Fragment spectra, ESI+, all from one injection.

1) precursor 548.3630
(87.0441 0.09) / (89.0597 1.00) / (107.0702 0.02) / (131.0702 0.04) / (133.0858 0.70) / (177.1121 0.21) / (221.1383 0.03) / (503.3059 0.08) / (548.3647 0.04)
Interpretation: Likely formula C24H50O12 ([M+NH4]+, ion C24H54NO12+). Likely class: Organooxygen compounds. Confidence 0.95. RT = 2.7 min.
Fragment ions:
- 87.0441 C4H7O2+
- 89.0597 C4H9O2+
- 131.0702 C6H11O3+
- 133.0858 C6H13O3+
- 177.1121 C8H17O4+
- 503.3059 C22H47O12+ (loss of C2H7N)
- 548.3647 C24H54NO12+ precursor
Chance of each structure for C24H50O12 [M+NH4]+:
- CCOCCOCCOCCOCCOCCOCCOCCOCCOCCOCCOCCO (in silico): 13%
- not listed: 87%

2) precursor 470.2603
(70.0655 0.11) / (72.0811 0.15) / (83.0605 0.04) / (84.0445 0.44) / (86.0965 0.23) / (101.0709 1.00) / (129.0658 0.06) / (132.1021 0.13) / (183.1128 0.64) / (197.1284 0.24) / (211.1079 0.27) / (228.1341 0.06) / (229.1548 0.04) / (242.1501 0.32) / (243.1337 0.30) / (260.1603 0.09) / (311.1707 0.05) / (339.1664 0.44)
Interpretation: Likely formula C21H35N5O7 ([M+H]+, ion C21H36N5O7+). Likely class: Polypeptides. Confidence 0.96. RT = 2.8 min.
Fragment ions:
- 70.0655 C4H8N+
- 72.0811 C4H10N+
- 83.0605 C4H7N2+
- 84.0445 C4H6NO+
- 86.0965 C5H12N+
- 101.0709 C4H9N2O+
- 129.0658 C5H9N2O2+
- 132.1021 C6H14NO2+
- 183.1128 C9H15N2O2+
- 197.1284 C10H17N2O2+
- 211.1079 C10H15N2O3+
- 228.1341 C10H18N3O3+
- 229.1548 C11H21N2O3+
- 242.1501 C11H20N3O3+
- 243.1337 C11H19N2O4+
- 260.1603 C11H22N3O4+
- 311.1707 C14H23N4O4+
- 339.1664 C15H23N4O5+

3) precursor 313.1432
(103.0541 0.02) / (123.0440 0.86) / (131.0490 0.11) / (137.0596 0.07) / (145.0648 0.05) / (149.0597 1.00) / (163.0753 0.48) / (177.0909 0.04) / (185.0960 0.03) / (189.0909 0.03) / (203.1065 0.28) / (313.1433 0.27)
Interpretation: Ion formula C19H21O4+; adduct and structure open. Confidence 1.00. RT = 2.8 min.
Fragment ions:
- 123.0440 C7H7O2+
- 131.0490 C9H7O+
- 137.0596 C8H9O2+
- 145.0648 C10H9O+
- 149.0597 C9H9O2+
- 163.0753 C10H11O2+
- 177.0909 C11H13O2+
- 203.1065 C13H15O2+
- 313.1433 C19H21O4+ precursor

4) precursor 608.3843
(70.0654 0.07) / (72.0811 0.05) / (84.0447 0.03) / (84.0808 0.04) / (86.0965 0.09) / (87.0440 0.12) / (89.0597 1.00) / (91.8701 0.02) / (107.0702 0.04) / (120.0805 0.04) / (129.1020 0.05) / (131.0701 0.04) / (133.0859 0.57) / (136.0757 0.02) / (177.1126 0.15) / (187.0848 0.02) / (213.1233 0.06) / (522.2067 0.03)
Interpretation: C26H54O14, seen as [M+NH4]+; assigned to HO-PEG13-OH, OCCOCCOCCOCCOCCOCCOCCOCCOCCOCCOCCOCCOCCO. Likely class: Organooxygen compounds. Confidence 0.94. RT = 2.7 min.
Fragment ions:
- 87.0440 C4H7O2+
- 89.0597 C4H9O2+ (*CCOCCO)
- 133.0859 C6H13O3+ (*CCOCCOCCO)
- 177.1126 C8H17O4+ (*CCOCCOCCOCCO)
Chance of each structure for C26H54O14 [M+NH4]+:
- HO-PEG13-OH, OCCOCCOCCOCCOCCOCCOCCOCCOCCOCCOCCOCCOCCO: 94%
- not listed: 6%

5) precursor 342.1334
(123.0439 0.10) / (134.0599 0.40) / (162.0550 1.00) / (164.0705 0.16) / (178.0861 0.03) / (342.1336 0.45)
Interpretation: Tentative composition C19H20NO5+. Confidence 0.73. RT = 2.7 min.
Fragment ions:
- 123.0439 C7H7O2+
- 134.0599 C8H8NO+
- 162.0550 C9H8NO2+
- 164.0705 C9H10NO2+
- 342.1336 C19H20NO5+ precursor

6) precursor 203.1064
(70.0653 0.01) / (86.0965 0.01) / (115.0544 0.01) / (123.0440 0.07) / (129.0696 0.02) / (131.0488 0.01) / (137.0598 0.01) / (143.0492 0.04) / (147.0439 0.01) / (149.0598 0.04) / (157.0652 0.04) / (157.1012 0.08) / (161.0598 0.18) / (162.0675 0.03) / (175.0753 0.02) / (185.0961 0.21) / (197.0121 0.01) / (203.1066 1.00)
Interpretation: Ion formula C13H15O2+; adduct and structure open. Confidence 0.99. May be an in-source fragment of scan 3. RT = 2.9 min.
Fragment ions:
- 115.0544 C9H7+ (loss of C4H8O2)
- 123.0440 C7H7O2+ (loss of C6H8)
- 129.0696 C10H9+ (loss of C3H6O2)
- 131.0488 C9H7O+ (loss of C4H8O)
- 137.0598 C8H9O2+ (loss of C5H6)
- 143.0492 C10H7O+ (loss of C3H8O)
- 147.0439 C9H7O2+ (loss of C4H8)
- 149.0598 C9H9O2+ (loss of C4H6)
- 157.0652 C11H9O+ (loss of C2H6O)
- 157.1012 C12H13+ (loss of CH2O2)
- 161.0598 C10H9O2+ (loss of C3H6)
- 162.0675 C10H10O2+•
- 175.0753 C11H11O2+ (loss of C2H4)
- 185.0961 C13H13O+ (loss of H2O)
- 203.1066 C13H15O2+ precursor

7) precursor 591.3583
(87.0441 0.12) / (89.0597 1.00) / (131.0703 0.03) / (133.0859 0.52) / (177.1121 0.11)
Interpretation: C26H54O14, seen as [M+H]+. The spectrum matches HO-PEG13-OH, OCCOCCOCCOCCOCCOCCOCCOCCOCCOCCOCCOCCOCCO (MSI level 2). RT = 2.8 min.
Fragment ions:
- 87.0441 C4H7O2+
- 89.0597 C4H9O2+ (*CCOCCO)
- 131.0703 C6H11O3+
- 133.0859 C6H13O3+ (*CCOCCOCCO)
- 177.1121 C8H17O4+ (*CCOCCOCCOCCO)

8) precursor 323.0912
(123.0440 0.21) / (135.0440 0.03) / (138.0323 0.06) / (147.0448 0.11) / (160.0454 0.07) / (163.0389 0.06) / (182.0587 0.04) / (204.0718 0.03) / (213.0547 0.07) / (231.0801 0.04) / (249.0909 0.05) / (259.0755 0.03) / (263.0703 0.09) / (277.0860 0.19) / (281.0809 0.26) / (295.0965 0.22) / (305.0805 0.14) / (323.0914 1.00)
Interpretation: Ion formula C19H15O5+; adduct and structure open. Confidence 0.99. RT = 2.8 min.
Fragment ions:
- 123.0440 C7H7O2+
- 135.0440 C8H7O2+
- 147.0448 C9H7O2+
- 163.0389 C9H7O3+
- 213.0547 C13H9O3+
- 231.0801 C17H11O+ (loss of C2H4O4)
- 249.0909 C17H13O2+ (loss of C2H2O3)
- 259.0755 C18H11O2+ (loss of CH2O2 + H2O)
- 263.0703 C17H11O3+ (loss of C2H4O2)
- 277.0860 C18H13O3+ (loss of CH2O2)
- 281.0809 C17H13O4+ (loss of C2H2O)
- 295.0965 C18H15O4+ (loss of CO)
- 305.0805 C19H13O4+ (loss of H2O)
- 323.0914 C19H15O5+ precursor

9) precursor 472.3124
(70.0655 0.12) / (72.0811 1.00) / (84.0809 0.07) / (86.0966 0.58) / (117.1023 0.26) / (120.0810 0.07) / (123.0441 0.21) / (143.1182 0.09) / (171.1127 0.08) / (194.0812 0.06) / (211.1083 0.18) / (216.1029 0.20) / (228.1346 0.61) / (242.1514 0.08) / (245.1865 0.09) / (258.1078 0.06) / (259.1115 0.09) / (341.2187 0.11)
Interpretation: Likely formula C22H41N5O6 ([M+H]+, ion C22H42N5O6+). Confidence 0.98. RT = 2.8 min.
Fragment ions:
- 70.0655 C4H8N+
- 72.0811 C4H10N+
- 84.0809 C5H10N+
- 86.0966 C5H12N+
- 117.1023 C5H13N2O+
- 120.0810 C8H10N+
- 123.0441 C7H7O2+
- 143.1182 C7H15N2O+
- 171.1127 C8H15N2O2+
- 194.0812 C10H12NO3+
- 211.1083 C10H15N2O3+
- 216.1029 C13H14NO2+
- 228.1346 C10H18N3O3+
- 245.1865 C12H25N2O3+
- 258.1078 C10H16N3O5+
- 259.1115 C19H15O+
- 341.2187 C16H29N4O4+

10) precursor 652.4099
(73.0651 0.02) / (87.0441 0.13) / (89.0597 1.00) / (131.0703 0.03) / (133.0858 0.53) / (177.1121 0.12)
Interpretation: Tentative: HO-PEG14-OH (C28H58O15, [M+NH4]+), O(CCOCCO)CCOCCOCCOCCOCCOCCOCCOCCOCCOCCOCCOCCO, or a close isomer. RT = 2.8 min.
Fragment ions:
- 73.0651 C4H9O+
- 87.0441 C4H7O2+
- 89.0597 C4H9O2+
- 131.0703 C6H11O3+
- 133.0858 C6H13O3+
- 177.1121 C8H17O4+

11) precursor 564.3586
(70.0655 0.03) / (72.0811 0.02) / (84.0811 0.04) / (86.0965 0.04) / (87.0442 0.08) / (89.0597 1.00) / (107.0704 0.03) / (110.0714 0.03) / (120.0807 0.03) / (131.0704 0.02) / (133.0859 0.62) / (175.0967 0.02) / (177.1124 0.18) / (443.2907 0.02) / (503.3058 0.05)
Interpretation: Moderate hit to dodecaethylene glycol, OCCOCCOCCOCCOCCOCCOCCOCCOCCOCCOCCOCCO; C24H50O13 as [M+NH4]+. The formula is firmer than the structure. RT = 2.7 min.
Fragment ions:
- 87.0442 C4H7O2+
- 89.0597 C4H9O2+
- 131.0704 C6H11O3+
- 133.0859 C6H13O3+
- 175.0967 C8H15O4+
- 177.1124 C8H17O4+
- 503.3058 C22H47O12+ (loss of C2H7NO)

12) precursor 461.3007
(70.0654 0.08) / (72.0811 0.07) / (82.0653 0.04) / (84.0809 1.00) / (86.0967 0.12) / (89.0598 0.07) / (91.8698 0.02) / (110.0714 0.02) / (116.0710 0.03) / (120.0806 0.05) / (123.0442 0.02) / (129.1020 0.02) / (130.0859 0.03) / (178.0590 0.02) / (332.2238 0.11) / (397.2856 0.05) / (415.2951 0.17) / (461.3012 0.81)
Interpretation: Level 4: C26H40N2O5 | [M+H]+. RT = 2.8 min.
Fragment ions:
- 70.0654 C4H8N+
- 72.0811 C4H10N+
- 82.0653 C5H8N+
- 84.0809 C5H10N+
- 86.0967 C5H12N+
- 120.0806 C8H10N+
- 332.2238 C23H28N2+•
- 397.2856 C25H37N2O2+ (loss of CH2O2 + H2O)
- 415.2951 C25H39N2O3+ (loss of CH2O2)
- 461.3012 C26H41N2O5+ precursor

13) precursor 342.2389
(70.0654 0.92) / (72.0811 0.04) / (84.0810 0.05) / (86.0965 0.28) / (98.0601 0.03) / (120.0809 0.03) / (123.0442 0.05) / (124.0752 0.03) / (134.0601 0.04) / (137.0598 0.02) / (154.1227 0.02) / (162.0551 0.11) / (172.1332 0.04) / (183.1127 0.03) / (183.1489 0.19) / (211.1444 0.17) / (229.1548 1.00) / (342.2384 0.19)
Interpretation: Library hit: diprotin A; C17H31N3O4; [M+H]+; CCC(C)C(N)C(=O)N1CCCC1C(=O)NC(C(=O)O)C(C)CC. No standard was run, so an isomer is possible. Compound class: Organic acids and derivatives / Carboxylic acids and derivatives. RT = 2.6 min.
Fragment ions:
- 70.0654 C4H8N+
- 72.0811 C4H10N+
- 84.0810 C5H10N+
- 86.0965 C5H12N+
- 98.0601 C5H8NO+
- 183.1489 C10H19N2O+
- 211.1444 C11H19N2O2+
- 229.1548 C11H21N2O3+
- 342.2384 C17H32N3O4+ precursor

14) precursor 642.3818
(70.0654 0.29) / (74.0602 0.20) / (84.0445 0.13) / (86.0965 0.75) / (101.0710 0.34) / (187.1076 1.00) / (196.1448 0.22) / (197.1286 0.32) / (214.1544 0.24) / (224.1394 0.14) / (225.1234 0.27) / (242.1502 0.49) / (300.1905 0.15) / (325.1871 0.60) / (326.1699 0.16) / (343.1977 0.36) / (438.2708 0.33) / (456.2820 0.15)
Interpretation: Likely formula C29H51N7O9 ([M+H]+, ion C29H52N7O9+). Confidence 0.98. RT = 2.7 min.
Fragment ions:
- 70.0654 C4H8N+
- 74.0602 C3H8NO+
- 84.0445 C4H6NO+
- 86.0965 C5H12N+
- 101.0710 C4H9N2O+
- 187.1076 C8H15N2O3+
- 196.1448 C10H18N3O+
- 197.1286 C10H17N2O2+
- 214.1544 C10H20N3O2+
- 224.1394 C11H18N3O2+
- 225.1234 C11H17N2O3+
- 242.1502 C11H20N3O3+
- 300.1905 C12H24N6O3+•
- 325.1871 C15H25N4O4+
- 343.1977 C15H27N4O5+
- 456.2820 C21H38N5O6+

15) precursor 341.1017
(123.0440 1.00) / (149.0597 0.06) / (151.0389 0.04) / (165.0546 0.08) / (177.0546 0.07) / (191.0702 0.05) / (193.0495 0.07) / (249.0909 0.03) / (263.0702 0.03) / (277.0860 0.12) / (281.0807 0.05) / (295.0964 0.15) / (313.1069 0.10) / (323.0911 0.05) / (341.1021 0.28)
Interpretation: Ion formula C19H17O6+; adduct and structure open. Confidence 0.99. RT = 2.7 min.
Fragment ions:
- 123.0440 C7H7O2+
- 149.0597 C9H9O2+
- 151.0389 C8H7O3+
- 165.0546 C9H9O3+
- 177.0546 C10H9O3+
- 191.0702 C11H11O3+
- 193.0495 C10H9O4+
- 277.0860 C18H13O3+ (loss of CH2O2 + H2O)
- 281.0807 C17H13O4+ (loss of C2H4O2)
- 295.0964 C18H15O4+ (loss of CH2O2)
- 313.1069 C18H17O5+ (loss of CO)
- 323.0911 C19H15O5+ (loss of H2O)
- 341.1021 C19H17O6+ precursor

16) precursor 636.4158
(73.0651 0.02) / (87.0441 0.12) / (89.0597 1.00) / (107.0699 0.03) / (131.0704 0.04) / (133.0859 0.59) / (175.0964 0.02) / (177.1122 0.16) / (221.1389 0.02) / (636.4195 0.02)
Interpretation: Likely formula C28H58O14 ([M+NH4]+, ion C28H62NO14+). Likely class: Organooxygen compounds. Confidence 0.94. RT = 2.8 min.
Fragment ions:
- 87.0441 C4H7O2+
- 89.0597 C4H9O2+
- 133.0859 C6H13O3+
- 177.1122 C8H17O4+
- 636.4195 C28H62NO14+ precursor
Chance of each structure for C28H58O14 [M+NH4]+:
- CCOCCOCCOCCOCCOCCOCCOCCOCCOCCOCCOCCOCCOCCO: 19%
- OCCOCCOCCOCCOCCOCCOCCCCOCCOCCOCCOCCOCCOCCO (in silico): 13%
- not listed: 68%

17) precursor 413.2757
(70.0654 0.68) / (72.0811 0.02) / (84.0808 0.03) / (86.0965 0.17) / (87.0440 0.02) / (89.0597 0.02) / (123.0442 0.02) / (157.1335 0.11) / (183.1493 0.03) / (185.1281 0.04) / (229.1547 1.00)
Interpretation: Likely formula C20H36N4O5 ([M+H]+, ion C20H37N4O5+). Likely class: Polypeptides. Confidence 0.99. RT = 2.8 min.
Fragment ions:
- 70.0654 C4H8N+
- 86.0965 C5H12N+
- 157.1335 C8H17N2O+
- 229.1547 C11H21N2O3+

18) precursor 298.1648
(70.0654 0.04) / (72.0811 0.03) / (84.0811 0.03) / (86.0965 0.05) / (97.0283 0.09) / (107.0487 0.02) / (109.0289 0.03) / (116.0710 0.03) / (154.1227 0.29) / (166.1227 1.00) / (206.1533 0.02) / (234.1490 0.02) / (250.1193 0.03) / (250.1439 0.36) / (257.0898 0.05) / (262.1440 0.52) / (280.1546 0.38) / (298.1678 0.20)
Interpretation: Ion formula C15H24NO5+; adduct and structure open. Confidence 0.95. RT = 2.7 min.
Fragment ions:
- 86.0965 C5H12N+
- 97.0283 C5H5O2+
- 154.1227 C9H16NO+
- 166.1227 C10H16NO+
- 250.1439 C14H20NO3+ (loss of CH4O2)
- 262.1440 C15H20NO3+ (loss of 2 H2O)
- 280.1546 C15H22NO4+ (loss of H2O)
- 298.1678 C15H24NO5+ precursor

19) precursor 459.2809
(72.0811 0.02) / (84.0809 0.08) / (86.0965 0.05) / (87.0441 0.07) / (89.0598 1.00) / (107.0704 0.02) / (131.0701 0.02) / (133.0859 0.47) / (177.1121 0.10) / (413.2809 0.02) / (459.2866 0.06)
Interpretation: C20H42O11, seen as [M+H]+; assigned to decaethylene glycol, OCCOCCOCCOCCOCCOCCOCCOCCOCCOCCO. Likely class: Organooxygen compounds. Confidence 0.91. RT = 2.8 min.
Fragment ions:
- 87.0441 C4H7O2+
- 89.0598 C4H9O2+ (*CCOCCO)
- 133.0859 C6H13O3+ (*CCOCCOCCO)
- 177.1121 C8H17O4+ (*CCOCCOCCOCCO)
Chance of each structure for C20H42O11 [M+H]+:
- decaethylene glycol, OCCOCCOCCOCCOCCOCCOCCOCCOCCOCCO: 91%
- not listed: 9%

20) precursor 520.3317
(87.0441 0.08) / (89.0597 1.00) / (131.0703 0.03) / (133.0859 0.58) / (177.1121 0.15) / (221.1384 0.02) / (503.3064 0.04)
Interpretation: Level 2: undecaethylene glycol | C22H46O12 | [M+NH4]+ | C(O)COCCOCCOCCOCCOCCOCCOCCOCCOCCOCCO. RT = 2.6 min.
Fragment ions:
- 87.0441 C4H7O2+
- 89.0597 C4H9O2+ (*CCOCCO)
- 131.0703 C6H11O3+
- 133.0859 C6H13O3+ (*CCOCCOCCO)
- 177.1121 C8H17O4+ (*CCOCCOCCOCCO)
- 221.1384 C10H21O5+ (*CCOCCOCCOCCOCCO)
- 503.3064 C22H47O12+ (loss of NH3)

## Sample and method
Organism: Homo sapiens
MS platform: Q Exactive
This injection: clinical group: rheumatoid arthritis; time: day 0 of diet; material: feces; treatment: Rox diet
Study: Pilot Data - Human Rheumatoid arthritis
